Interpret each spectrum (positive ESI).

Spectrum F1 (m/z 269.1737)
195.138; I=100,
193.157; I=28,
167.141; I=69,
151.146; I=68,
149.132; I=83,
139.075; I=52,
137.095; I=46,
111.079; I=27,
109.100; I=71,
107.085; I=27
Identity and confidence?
The ion is C15H25O4+. Eluted at 5.0 min.
Peaks:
107.085 C8H11+
109.100 C8H13+
111.079 C7H11O+
137.095 C9H13O+
139.075 C8H11O2+
149.132 C11H17+
167.141 C11H19O+
193.157 C13H21O+ (loss of C2H4O3)
195.138 C12H19O2+ (loss of C3H6O2)

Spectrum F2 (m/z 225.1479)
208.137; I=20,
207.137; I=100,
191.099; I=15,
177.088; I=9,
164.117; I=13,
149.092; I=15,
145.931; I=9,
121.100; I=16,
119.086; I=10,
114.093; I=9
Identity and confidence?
The ion is C13H21O3+. Eluted at 5.4 min.
Peaks:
119.086 C9H11+
121.100 C9H13+
207.137 C13H19O2+ (loss of H2O)

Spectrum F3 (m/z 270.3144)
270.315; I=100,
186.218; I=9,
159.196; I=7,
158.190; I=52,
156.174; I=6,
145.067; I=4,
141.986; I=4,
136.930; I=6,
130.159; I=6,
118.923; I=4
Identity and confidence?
The ion is C18H40N+. Class: Organonitrogen compounds. May be an in-source fragment. Eluted at 5.7 min.
Peaks:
130.159 C8H20N+
156.174 C10H22N+
158.190 C10H24N+
270.315 precursor

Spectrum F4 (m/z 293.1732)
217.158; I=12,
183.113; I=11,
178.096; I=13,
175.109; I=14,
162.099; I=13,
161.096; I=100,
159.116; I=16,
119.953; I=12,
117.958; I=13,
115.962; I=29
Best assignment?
The ion is C17H25O4+. Eluted at 6.5 min.
Peaks:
159.116 C12H15+
161.096 C11H13O+
217.158 C15H21O+ (loss of C2H4O3)

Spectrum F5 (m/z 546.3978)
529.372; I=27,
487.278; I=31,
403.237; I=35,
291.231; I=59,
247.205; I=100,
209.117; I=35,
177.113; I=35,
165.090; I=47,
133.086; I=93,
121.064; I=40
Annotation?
The ion is C29H56NO8+. Eluted at 6.8 min.
Peaks:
121.064 C8H9O+
165.090 C10H13O2+
209.117 C12H17O3+
247.205 C17H27O+
291.231 C19H31O2+
529.372 C29H53O8+ (loss of NH3)

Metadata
Species: Homo sapiens
Acquired on: maXis
Preparation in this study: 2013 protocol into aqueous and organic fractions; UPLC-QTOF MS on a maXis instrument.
This injection: material: gastrointestinal mucosal biopsy or stool; method: organic extract, maXis
Dataset: Human dataset
